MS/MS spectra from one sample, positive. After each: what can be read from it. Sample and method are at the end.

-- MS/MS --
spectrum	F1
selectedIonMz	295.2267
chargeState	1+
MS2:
57.0704/98 [C4H9+]
69.0702/189 [C5H9+]
80.9481/154
81.0701/123 [C6H9+]
83.0857/113 [C6H11+]
90.9767/613
95.0857/185 [C7H11+]
97.0650/164 [C6H9O+]
97.1013/96 [C7H13+]
107.0856/228 [C8H11+]
109.1014/620 [C8H13+]
111.0809/214 [C7H11O+]
113.0599/400 [C6H9O2+]
119.0858/128 [C9H11+]
121.1016/329 [C9H13+]
123.0807/1000 [C8H11O+]
123.1169/173 [C9H15+]
125.0964/377 [C8H13O+]
133.1017/116 [C10H13+]
135.1173/122 [C10H15+]
137.0966/349 [C9H13O+]
149.1328/312 [C11H17+]
151.1121/111 [C10H15O+]
155.1070/113 [C9H15O2+]
158.9642/194
159.1169/128 [C12H15+]
161.1328/111 [C12H17+]
163.1118/385 [C11H15O+]
171.1382/264 [C10H19O2+]
181.1225/122 [C11H17O2+]
203.1437/185
221.1540/234 [C14H21O2+ (loss of C4H10O)]
239.1642/448 [C14H23O3+ (loss of C4H8)]
251.2487/106
277.2169/173 [C18H29O2+ (loss of H2O)]
295.2251/413 [C18H31O3+ (precursor)]
Call: Ion formula C18H31O3+; adduct and structure open. Observed at 4.5 min.

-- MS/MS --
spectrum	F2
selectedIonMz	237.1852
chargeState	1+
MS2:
69.0703/152 [C5H9+]
81.0701/143 [C6H9+]
83.0858/227 [C6H11+]
85.0649/147 [C5H9O+]
86.0966/132
90.9768/92
93.0700/132 [C7H9+]
95.0857/392 [C7H11+]
99.0806/125 [C6H11O+]
107.0857/457 [C8H11+]
109.1015/496 [C8H13+]
111.0807/220 [C7H11O+]
113.0601/301 [C6H9O2+]
113.0963/117 [C7H13O+]
119.0858/136 [C9H11+]
121.1016/664 [C9H13+]
123.0807/1000 [C8H11O+]
123.1173/107 [C9H15+]
125.0966/198 [C8H13O+]
126.1281/135
135.1174/199 [C10H15+]
137.0966/437 [C9H13O+]
139.1123/101 [C9H15O+ (loss of C6H10O)]
151.1121/272 [C10H15O+ (loss of C5H10O)]
159.1169/145 [C12H15+ (loss of C3H10O2)]
161.1327/294 [C12H17+ (loss of C3H8O2)]
163.1119/141 [C11H15O+ (loss of C4H10O)]
163.1484/136 [C12H19+ (loss of C3H6O2)]
175.1487/260 [C13H19+ (loss of C2H6O2)]
177.1278/245 [C12H17O+ (loss of C3H8O)]
177.1643/499 [C13H21+ (loss of C2H4O2)]
179.1070/119 [C11H15O2+ (loss of C4H10)]
179.1433/414 [C12H19O+ (loss of C3H6O)]
201.1642/148 [C15H21+ (loss of 2 H2O)]
219.1743/398 [C15H23O+ (loss of H2O)]
237.1850/719 [C15H25O2+ (precursor)]
Call: Level 4: C15H25O2+. Observed at 4.5 min.

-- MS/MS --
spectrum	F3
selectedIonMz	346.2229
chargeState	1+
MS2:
55.0548/157 [C4H7+]
57.0340/199 [C3H5O+]
59.0497/107 [C3H7O+]
67.0548/77 [C5H7+]
69.0702/233 [C5H9+]
71.0494/108 [C4H7O+]
73.0650/174 [C4H9O+]
80.9481/282
81.0701/230 [C6H9+]
83.0857/95 [C6H11+]
90.9767/177
91.8890/74
93.0700/106 [C7H9+]
95.0856/284 [C7H11+]
97.0649/848 [C6H9O+]
99.0442/1000 [C5H7O2+]
101.0598/165 [C5H9O2+]
107.0857/134 [C8H11+]
109.0651/73 [C7H9O+]
109.1014/149 [C8H13+]
111.0807/378 [C7H11O+]
113.0599/389 [C6H9O2+]
115.0755/208 [C6H11O2+]
119.0859/102 [C9H11+]
121.1014/93 [C9H13+]
123.0807/270 [C8H11O+]
123.1172/162 [C9H15+]
125.0965/105 [C8H13O+]
135.1172/97 [C10H15+]
137.0965/138 [C9H13O+]
139.0757/82 [C8H11O2+]
157.0859/98 [C8H13O3+]
265.2154/92
293.2120/148
295.1904/415
296.1949/73
Call: Likely formula C17H28O6 ([M+NH4]+, ion C17H32NO6+). Observed at 4.5 min.

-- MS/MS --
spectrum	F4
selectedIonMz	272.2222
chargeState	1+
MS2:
69.0703/79 [C5H9+]
72.0447/50
83.0857/47 [C6H11+]
85.0650/70 [C5H9O+]
95.0856/183 [C7H11+]
97.0649/36
107.0857/180 [C8H11+]
109.1014/347 [C8H13+]
110.1047/35
111.0806/48 [C7H11O+]
113.0599/197 [C6H9O2+]
113.0963/57 [C7H13O+]
121.1015/141 [C9H13+]
123.1171/62 [C9H15+]
125.0964/45 [C8H13O+]
135.1172/116 [C10H15+]
137.0966/60 [C9H13O+]
149.1325/41 [C11H17+]
151.1122/88
151.1484/37
161.1326/97 [C12H17+]
163.1485/76 [C12H19+]
175.1486/81 [C13H19+ (loss of C2H11NO3)]
177.1277/66 [C12H17O+ (loss of C3H13NO2)]
177.1641/172 [C13H21+ (loss of C2H9NO3)]
179.1435/141 [C12H19O+ (loss of C3H11NO2)]
191.1799/506 [C14H23+ (loss of CH7NO3)]
192.1835/75
201.1644/80 [C15H21+ (loss of H9NO3)]
219.1746/313 [C15H23O+ (loss of 2 H2O + NH3)]
220.1780/49
237.1851/1000 [C15H25O2+ (loss of H2O + NH3)]
238.1886/190
254.2483/52
255.1957/364 [C15H27O3+ (loss of NH3)]
256.1991/52
Call: Likely formula C15H26O3 ([M+NH4]+, ion C15H30NO3+). Observed at 4.5 min.

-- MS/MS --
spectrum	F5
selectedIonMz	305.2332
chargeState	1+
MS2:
55.0548/27
57.0704/28
59.0496/35
67.0546/52 [C5H7+]
69.0703/73 [C5H9+]
71.0859/28
73.0651/48 [C4H9O+]
81.0701/47 [C6H9+]
83.0857/35
85.0649/43 [C5H9O+]
85.1014/28
89.0599/134 [C4H9O2+]
90.9768/352
91.8908/31
95.0856/49 [C7H11+]
97.0649/22
97.1013/37
107.0705/196 [C4H11O3+]
107.0854/30
107.9671/23
109.1015/38
110.1050/25
111.1174/27
123.0808/42 [C8H11O+]
123.1169/22
125.0963/37
141.0916/20
143.1064/22
155.1070/23
199.1698/1000 [C12H23O2+]
200.1736/157
203.1284/36
236.9076/27
247.1676/33
Call: Likely formula C16H32O5 ([M+H]+, ion C16H33O5+). Observed at 4.6 min.
Possible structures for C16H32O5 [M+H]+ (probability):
- 0.45 2-[2-(2-hydroxyethoxy)ethoxy]ethyl decanoate, CCCCCCCCCC(=O)OCCOCCOCCO
- 0.55 not listed

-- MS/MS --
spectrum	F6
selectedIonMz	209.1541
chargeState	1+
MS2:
55.0547/33 [C4H7+]
57.0704/46 [C4H9+]
60.0812/18
69.0704/21 [C5H9+]
80.9481/72
81.0702/30 [C6H9+]
82.9452/19
83.0493/24 [C5H7O+]
83.0857/62 [C6H11+]
84.9599/56
85.0286/61 [C4H5O2+]
85.0649/18 [C5H9O+]
90.9767/19
91.0309/17
93.0700/30 [C7H9+]
95.0857/83 [C7H11+]
97.1013/21 [C7H13+]
107.0858/45 [C8H11+]
109.0649/24 [C7H9O+]
109.1014/95 [C8H13+]
111.0809/23 [C7H11O+ (loss of C6H10O)]
121.1014/43 [C9H13+ (loss of C4H8O2)]
123.0808/31 [C8H11O+ (loss of C5H10O)]
123.1171/59 [C9H15+ (loss of C4H6O2)]
135.1172/50 [C10H15+ (loss of C3H6O2)]
137.1329/32 [C10H17+ (loss of C3H4O2)]
143.9973/25
146.0303/24
149.0966/21 [C10H13O+ (loss of C3H8O)]
151.1121/30 [C10H15O+ (loss of C3H6O)]
153.0914/49 [C9H13O2+ (loss of C4H8)]
168.0770/64
174.8815/20
175.1113/20 [C12H15O+ (loss of CH6O)]
193.1229/51 [C12H17O2+ (loss of CH4)]
209.1541/1000 [C13H21O2+ (precursor)]
Call: Ion formula C13H21O2+; adduct and structure open. Observed at 4.6 min.

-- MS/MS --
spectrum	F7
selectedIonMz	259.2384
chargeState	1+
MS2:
52.0765/21
55.0548/68 [C4H7+]
57.0704/188 [C4H9+]
61.0401/62
62.0605/95 [C2H8NO+]
69.0703/165 [C5H9+]
71.0859/71 [C5H11+]
73.0399/338 [C2H5N2O+]
83.0857/150 [C6H11+]
85.1014/42 [C6H13+]
87.0658/23
91.8907/36
92.9882/32
95.0856/48 [C7H11+]
97.0648/38
97.1013/154 [C7H13+]
109.1015/58 [C8H13+]
111.0804/24
120.9166/23
123.1173/35
125.1327/30
193.8190/29
198.2223/457 [C13H28N+ (loss of CH3NO2)]
199.2259/58
205.1591/27
240.2683/87
241.2276/1000 [C14H29N2O+ (loss of H2O)]
241.2727/27
242.0921/36
242.2313/133
Call: Likely formula C14H30N2O2 ([M+H]+, ion C14H31N2O2+). Observed at 4.7 min.

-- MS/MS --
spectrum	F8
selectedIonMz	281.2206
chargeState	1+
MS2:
55.0548/154 [C4H7+]
57.0704/203 [C4H9+]
60.0449/127 [C2H6NO+]
67.0546/89 [C5H7+]
69.0702/541 [C5H9+]
71.0859/162 [C5H11+]
73.0400/134 [C2H5N2O+]
79.0545/54 [C6H7+]
80.9481/62
81.0701/145 [C6H9+]
82.9450/116
83.0858/469 [C6H11+]
85.0649/76 [C5H9O+]
85.1013/112 [C6H13+]
93.0699/64 [C7H9+]
95.0855/327 [C7H11+]
97.0650/57 [C6H9O+]
97.1013/308 [C7H13+]
99.0806/60 [C6H11O+]
105.0701/61 [C8H9+]
107.0858/111 [C8H11+]
109.1015/240 [C8H13+]
111.0807/57 [C7H11O+]
111.1171/95 [C8H15+]
113.0714/90 [C5H9N2O+]
119.0858/70 [C9H11+]
121.1014/127 [C9H13+]
123.0807/90 [C8H11O+]
123.1170/127 [C9H15+]
125.1328/84 [C9H17+]
135.1172/125 [C10H15+]
137.1329/84 [C10H17+]
147.1171/83 [C11H15+]
149.1328/130 [C11H17+]
240.2688/357
281.2211/1000 [C14H30N2NaO2+ (precursor)]
Call: Likely formula C14H30N2O2 ([M+Na]+, ion C14H30N2NaO2+). This ion alone may not settle the call. Observed at 4.7 min.

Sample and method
Sample metadata: blank or medium control
Accession: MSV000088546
